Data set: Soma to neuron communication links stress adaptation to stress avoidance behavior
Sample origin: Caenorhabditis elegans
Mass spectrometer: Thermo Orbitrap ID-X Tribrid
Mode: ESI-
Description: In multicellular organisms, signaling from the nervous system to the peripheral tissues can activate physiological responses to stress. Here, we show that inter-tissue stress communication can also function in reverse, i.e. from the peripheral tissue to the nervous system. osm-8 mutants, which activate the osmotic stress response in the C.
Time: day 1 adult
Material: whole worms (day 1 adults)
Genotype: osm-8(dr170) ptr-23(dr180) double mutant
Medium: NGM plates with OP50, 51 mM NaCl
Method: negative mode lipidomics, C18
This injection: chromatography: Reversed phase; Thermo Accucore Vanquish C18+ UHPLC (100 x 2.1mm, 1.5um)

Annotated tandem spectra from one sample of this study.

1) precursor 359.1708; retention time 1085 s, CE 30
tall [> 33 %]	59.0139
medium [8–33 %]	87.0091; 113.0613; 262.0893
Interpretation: The ion is C17H27O8-.
Peak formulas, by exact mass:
  59.0139: C2H3O2-
  87.0091: C3H3O3-
  113.0613: C6H9O2-

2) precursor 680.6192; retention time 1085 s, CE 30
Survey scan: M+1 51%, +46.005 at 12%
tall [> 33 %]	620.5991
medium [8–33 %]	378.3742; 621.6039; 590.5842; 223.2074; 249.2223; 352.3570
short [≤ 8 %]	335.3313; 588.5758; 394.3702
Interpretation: The ion is C42H82NO5-.
Peak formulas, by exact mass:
  223.2074: C15H27O-
  249.2223: C17H29O-
  335.3313: C23H43O-
  378.3742: C25H48NO-
  620.5991: C40H78NO3- loss of C2H4O2

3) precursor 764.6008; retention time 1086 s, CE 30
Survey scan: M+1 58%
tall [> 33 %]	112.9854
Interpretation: [M+CF3COO]- of Cer 41:1;O3, C41H81NO4. Another ion of the same compound would help confirm this.
Peak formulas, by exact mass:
  112.9854: C2F3O2-

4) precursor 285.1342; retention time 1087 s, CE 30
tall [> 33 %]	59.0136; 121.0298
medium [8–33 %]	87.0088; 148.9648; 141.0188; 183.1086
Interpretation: The ion is C14H21O6-.
Peak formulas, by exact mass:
  59.0136: C2H3O2-
  87.0088: C3H3O3-
  121.0298: C7H5O2-
  141.0188: C6H5O4-

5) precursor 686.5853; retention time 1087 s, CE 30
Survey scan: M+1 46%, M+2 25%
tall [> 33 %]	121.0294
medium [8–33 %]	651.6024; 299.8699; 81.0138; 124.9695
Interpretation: [M+Cl]- of Cer 41:1;O3, C41H81NO4. Another ion of the same compound would help confirm this.
Peak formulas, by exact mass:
  121.0294: C7H5O2-

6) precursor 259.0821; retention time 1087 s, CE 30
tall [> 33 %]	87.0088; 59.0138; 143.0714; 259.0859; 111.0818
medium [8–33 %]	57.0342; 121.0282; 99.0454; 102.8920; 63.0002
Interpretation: The ion is C11H15O7-.
Peak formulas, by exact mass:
  57.0342: C3H5O-
  59.0138: C2H3O2-
  87.0088: C3H3O3-
  99.0454: C5H7O2-
  111.0818: C7H11O-
  143.0714: C7H11O3-
Chance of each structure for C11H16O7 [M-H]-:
  0.14 2-(2-cyclopentyloxy-2-oxoethyl)-2-hydroxybutanedioic acid, O=C(O)CC(O)(CC(=O)OC1CCCC1)C(=O)O
  0.12 CC(=O)OC1C(C)OC(O)(C(C)=O)C1(O)C(C)=O
  0.07 CC(=O)C1(O)OC(C)C(O)(C(C)=O)C1(O)C(C)=O
  0.67 other

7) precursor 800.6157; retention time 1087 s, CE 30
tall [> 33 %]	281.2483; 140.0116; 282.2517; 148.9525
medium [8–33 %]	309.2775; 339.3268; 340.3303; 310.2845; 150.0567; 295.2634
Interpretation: Likely formula C45H88NO8P ([M-H]-, ion C45H87NO8P-). Class: Glycerophospholipids.
Peak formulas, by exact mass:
  140.0116: C2H7NO4P-
  148.9525: C2NO5P-•
  150.0567: C8H8NO2-
  281.2483: C18H33O2-
  295.2634: C19H35O2-
  339.3268: C22H43O2-

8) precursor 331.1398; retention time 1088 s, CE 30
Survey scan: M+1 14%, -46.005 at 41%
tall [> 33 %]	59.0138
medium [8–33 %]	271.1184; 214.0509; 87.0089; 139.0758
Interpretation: The ion is C15H23O8-.
Peak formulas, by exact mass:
  59.0138: C2H3O2-
  87.0089: C3H3O3-
  139.0758: C8H11O2-
  271.1184: C13H19O6- loss of C2H4O2

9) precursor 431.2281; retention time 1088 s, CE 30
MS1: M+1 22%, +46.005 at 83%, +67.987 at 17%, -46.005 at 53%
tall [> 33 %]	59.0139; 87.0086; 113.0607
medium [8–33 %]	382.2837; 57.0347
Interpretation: The ion is C21H35O9-.
Peak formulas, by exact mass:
  57.0347: C3H5O-
  59.0139: C2H3O2-
  87.0086: C3H3O3-
  113.0607: C6H9O2-

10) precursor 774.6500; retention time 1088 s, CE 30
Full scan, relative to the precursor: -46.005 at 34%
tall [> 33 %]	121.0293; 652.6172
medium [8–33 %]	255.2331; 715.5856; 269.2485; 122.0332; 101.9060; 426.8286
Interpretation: No annotation.

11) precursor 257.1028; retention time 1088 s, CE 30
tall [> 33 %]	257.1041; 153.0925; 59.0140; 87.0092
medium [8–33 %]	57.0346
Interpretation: The ion is C12H17O6-.
Peak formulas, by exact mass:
  57.0346: C3H5O-
  59.0140: C2H3O2-
  87.0092: C3H3O3-
  153.0925: C9H13O2-
  257.1041: C12H17O6- precursor

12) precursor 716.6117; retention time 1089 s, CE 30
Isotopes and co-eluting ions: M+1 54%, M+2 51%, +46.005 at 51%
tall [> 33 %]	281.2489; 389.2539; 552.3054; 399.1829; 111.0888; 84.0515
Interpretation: Not annotated.

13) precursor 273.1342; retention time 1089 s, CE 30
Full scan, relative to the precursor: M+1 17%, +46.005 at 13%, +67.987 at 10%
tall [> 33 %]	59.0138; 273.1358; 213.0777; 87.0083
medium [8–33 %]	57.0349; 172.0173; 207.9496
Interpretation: The ion is C13H21O6-.
Peak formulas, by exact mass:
  57.0349: C3H5O-
  59.0138: C2H3O2-
  87.0083: C3H3O3-
  213.0777: C10H13O5- loss of C3H8O
  273.1358: C13H21O6- precursor

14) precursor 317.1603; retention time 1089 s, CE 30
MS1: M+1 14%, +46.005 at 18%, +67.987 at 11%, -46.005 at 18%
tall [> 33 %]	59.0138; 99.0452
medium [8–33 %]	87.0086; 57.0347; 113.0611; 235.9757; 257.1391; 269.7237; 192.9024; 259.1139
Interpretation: The ion is C15H25O7-.
Peak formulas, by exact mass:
  57.0347: C3H5O-
  59.0138: C2H3O2-
  87.0086: C3H3O3-
  99.0452: C5H7O2-
  113.0611: C6H9O2-
  257.1391: C13H21O5- loss of C2H4O2

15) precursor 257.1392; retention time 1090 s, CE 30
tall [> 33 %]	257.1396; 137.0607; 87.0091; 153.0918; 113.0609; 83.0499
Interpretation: The ion is C13H21O5-.
Peak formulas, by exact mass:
  83.0499: C5H7O-
  87.0091: C3H3O3-
  113.0609: C6H9O2-
  137.0607: C8H9O2-
  153.0918: C9H13O2-
  257.1396: C13H21O5- precursor

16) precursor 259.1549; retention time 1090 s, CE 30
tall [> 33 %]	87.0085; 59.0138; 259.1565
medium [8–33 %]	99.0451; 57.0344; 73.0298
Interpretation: The ion is C13H23O5-.
Peak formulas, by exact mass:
  57.0344: C3H5O-
  59.0138: C2H3O2-
  73.0298: C3H5O2-
  87.0085: C3H3O3-
  99.0451: C5H7O2-
  259.1565: C13H23O5- precursor

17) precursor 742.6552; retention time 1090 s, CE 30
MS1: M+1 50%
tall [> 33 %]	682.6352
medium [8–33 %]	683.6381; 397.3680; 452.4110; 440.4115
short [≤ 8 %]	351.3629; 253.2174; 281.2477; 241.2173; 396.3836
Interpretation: [M+CH3COO]- of Cer 42:0;O4, C42H85NO5.
Peak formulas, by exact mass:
  397.3680: C25H49O3-
  440.4115: C27H54NO3-
  452.4110: C28H54NO3-
  682.6352: C42H84NO5- loss of C2H4O2

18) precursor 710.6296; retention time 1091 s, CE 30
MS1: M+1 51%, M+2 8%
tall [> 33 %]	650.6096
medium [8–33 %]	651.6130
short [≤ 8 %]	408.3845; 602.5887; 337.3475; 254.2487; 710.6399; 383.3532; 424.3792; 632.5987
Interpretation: The ion is C43H84NO6-.
Peak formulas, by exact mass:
  337.3475: C23H45O-
  408.3845: C26H50NO2-
  602.5887: C40H76NO2-
  650.6096: C41H80NO4- loss of C2H4O2

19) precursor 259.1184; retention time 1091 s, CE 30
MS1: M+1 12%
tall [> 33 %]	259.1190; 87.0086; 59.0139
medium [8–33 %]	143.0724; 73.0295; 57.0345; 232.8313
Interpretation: The ion is C12H19O6-.
Peak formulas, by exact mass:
  57.0345: C3H5O-
  59.0139: C2H3O2-
  73.0295: C3H5O2-
  87.0086: C3H3O3-
  259.1190: C12H19O6- precursor

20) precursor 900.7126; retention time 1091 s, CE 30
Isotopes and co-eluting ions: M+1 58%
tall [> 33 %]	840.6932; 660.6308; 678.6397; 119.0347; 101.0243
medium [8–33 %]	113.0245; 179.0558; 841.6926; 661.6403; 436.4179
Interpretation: Likely formula C49H95NO9 ([M+CH3COO]-, ion C51H98NO11-). Class: Sphingolipids.
Peak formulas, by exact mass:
  101.0243: C4H5O3-
  113.0245: C5H5O3-
  119.0347: C4H7O4-
  179.0558: C6H11O6-
  660.6308: C43H82NO3-
  678.6397: C43H84NO4-
  840.6932: C49H94NO9- loss of C2H4O2

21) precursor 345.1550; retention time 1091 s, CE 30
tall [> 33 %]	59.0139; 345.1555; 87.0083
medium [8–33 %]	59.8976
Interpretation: The ion is C16H25O8-.
Peak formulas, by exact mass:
  59.0139: C2H3O2-
  87.0083: C3H3O3-
  345.1555: C16H25O8- precursor

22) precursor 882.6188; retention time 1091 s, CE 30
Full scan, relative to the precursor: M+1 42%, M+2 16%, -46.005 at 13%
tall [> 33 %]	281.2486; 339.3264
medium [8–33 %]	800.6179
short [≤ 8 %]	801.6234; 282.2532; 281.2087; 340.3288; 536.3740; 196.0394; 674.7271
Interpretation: No annotation.

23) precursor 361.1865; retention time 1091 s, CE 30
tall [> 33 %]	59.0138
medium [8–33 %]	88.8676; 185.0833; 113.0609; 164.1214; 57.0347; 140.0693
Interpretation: The ion is C17H29O8-.
Peak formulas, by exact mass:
  57.0347: C3H5O-
  59.0138: C2H3O2-
  113.0609: C6H9O2-
  164.1214: C11H16O-•

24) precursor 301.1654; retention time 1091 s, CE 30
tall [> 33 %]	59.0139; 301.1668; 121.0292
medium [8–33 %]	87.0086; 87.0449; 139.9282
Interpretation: The ion is C15H25O6-.
Peak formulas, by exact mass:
  59.0139: C2H3O2-
  87.0086: C3H3O3-
  87.0449: C4H7O2-
  121.0292: C7H5O2-
  301.1668: C15H25O6- precursor

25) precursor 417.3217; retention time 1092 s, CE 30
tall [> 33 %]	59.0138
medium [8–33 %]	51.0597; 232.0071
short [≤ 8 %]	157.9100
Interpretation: The ion is C23H45O6-.
Peak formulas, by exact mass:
  59.0138: C2H3O2-

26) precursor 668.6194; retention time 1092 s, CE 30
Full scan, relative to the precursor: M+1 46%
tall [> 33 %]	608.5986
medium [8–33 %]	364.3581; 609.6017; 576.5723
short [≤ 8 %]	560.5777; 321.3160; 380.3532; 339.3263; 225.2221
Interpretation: [M+CH3COO]- of Cer 39:0;O2, C39H79NO3.
Peak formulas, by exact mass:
  321.3160: C22H41O-
  364.3581: C24H46NO-
  380.3532: C24H46NO2-
  560.5777: C38H74NO-
  576.5723: C38H74NO2- loss of C3H8O3
  608.5986: C39H78NO3- loss of C2H4O2

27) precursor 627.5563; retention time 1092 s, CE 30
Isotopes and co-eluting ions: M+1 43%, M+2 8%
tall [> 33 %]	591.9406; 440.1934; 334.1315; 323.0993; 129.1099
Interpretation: Unassigned.

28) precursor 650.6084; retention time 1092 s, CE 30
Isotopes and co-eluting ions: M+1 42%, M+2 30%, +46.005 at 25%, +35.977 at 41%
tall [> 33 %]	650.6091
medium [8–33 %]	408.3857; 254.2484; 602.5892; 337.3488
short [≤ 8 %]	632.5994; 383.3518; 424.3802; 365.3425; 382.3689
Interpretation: The ion is C41H80NO4-.
Peak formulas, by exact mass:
  254.2484: C16H32NO-
  365.3425: C24H45O2-
  382.3689: C24H48NO2-
  383.3518: C24H47O3-
  408.3857: C26H50NO2-
  424.3802: C26H50NO3-
  602.5892: C40H76NO2- loss of CH4O2
  632.5994: C41H78NO3- loss of H2O
  650.6091: C41H80NO4- precursor

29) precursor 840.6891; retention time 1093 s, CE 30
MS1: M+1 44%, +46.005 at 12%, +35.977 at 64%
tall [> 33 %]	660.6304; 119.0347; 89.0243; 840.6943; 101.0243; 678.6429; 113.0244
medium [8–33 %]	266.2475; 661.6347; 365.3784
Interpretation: Likely formula C49H95NO9 ([M-H]-, ion C49H94NO9-).
Peak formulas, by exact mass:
  89.0243: C3H5O3-
  101.0243: C4H5O3-
  113.0244: C5H5O3-
  119.0347: C4H7O4-
  365.3784: C25H49O-
  660.6304: C43H82NO3-
  840.6943: C49H94NO9- precursor

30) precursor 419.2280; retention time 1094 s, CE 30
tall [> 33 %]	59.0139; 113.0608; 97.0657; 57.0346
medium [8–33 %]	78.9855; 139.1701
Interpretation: The ion is C20H35O9-.
Peak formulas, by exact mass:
  57.0346: C3H5O-
  59.0139: C2H3O2-
  97.0657: C6H9O-
  113.0608: C6H9O2-

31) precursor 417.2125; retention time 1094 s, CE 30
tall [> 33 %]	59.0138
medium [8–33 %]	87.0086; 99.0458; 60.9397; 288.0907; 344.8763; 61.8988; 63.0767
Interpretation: The ion is C20H33O9-.
Peak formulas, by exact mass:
  59.0138: C2H3O2-
  87.0086: C3H3O3-
  99.0458: C5H7O2-

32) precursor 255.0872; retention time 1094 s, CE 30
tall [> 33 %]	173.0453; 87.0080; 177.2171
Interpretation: The ion is C12H15O6-.
Peak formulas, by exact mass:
  87.0080: C3H3O3-
  173.0453: C7H9O5- loss of C5H6O

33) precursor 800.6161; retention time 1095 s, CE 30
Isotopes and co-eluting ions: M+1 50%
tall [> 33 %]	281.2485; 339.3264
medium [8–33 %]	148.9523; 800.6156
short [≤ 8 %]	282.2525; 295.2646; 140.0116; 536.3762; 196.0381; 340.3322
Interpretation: phosphatidylethanolamine; PE 18:1_22:0; C45H88NO8P; [M-H]-.
Peak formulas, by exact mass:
  140.0116: C2H7NO4P-
  148.9523: C2NO5P-•
  281.2485: C18H33O2-
  295.2646: C19H35O2-
  339.3264: C22H43O2-
  800.6156: C45H87NO8P- precursor

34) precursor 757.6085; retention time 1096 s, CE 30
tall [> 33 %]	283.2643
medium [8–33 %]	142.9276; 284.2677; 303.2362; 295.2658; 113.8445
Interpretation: Not annotated.

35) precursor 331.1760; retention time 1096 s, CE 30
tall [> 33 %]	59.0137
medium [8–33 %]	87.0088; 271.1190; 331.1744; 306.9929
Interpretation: The ion is C16H27O7-.
Peak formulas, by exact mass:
  59.0137: C2H3O2-
  87.0088: C3H3O3-
  271.1190: C13H19O6- loss of C3H8O
  331.1744: C16H27O7- precursor

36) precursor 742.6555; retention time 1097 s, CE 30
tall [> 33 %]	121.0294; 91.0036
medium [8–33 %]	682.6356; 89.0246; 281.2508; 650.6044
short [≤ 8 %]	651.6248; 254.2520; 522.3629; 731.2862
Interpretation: [M+CH3COO]- of Cer 42:0;O4, C42H85NO5.
Peak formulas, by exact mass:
  89.0246: C3H5O3-
  91.0036: C2H3O4-
  121.0294: C7H5O2-
  682.6356: C42H84NO5- loss of C2H4O2

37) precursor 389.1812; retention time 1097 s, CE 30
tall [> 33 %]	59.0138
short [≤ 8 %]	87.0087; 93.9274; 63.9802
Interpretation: The ion is C18H29O9-.
Peak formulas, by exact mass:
  59.0138: C2H3O2-

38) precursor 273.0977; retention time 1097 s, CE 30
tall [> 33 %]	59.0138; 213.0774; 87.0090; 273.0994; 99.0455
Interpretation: The ion is C12H17O7-.
Peak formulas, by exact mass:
  59.0138: C2H3O2-
  87.0090: C3H3O3-
  99.0455: C5H7O2-
  213.0774: C10H13O5- loss of C2H4O2
  273.0994: C12H17O7- precursor
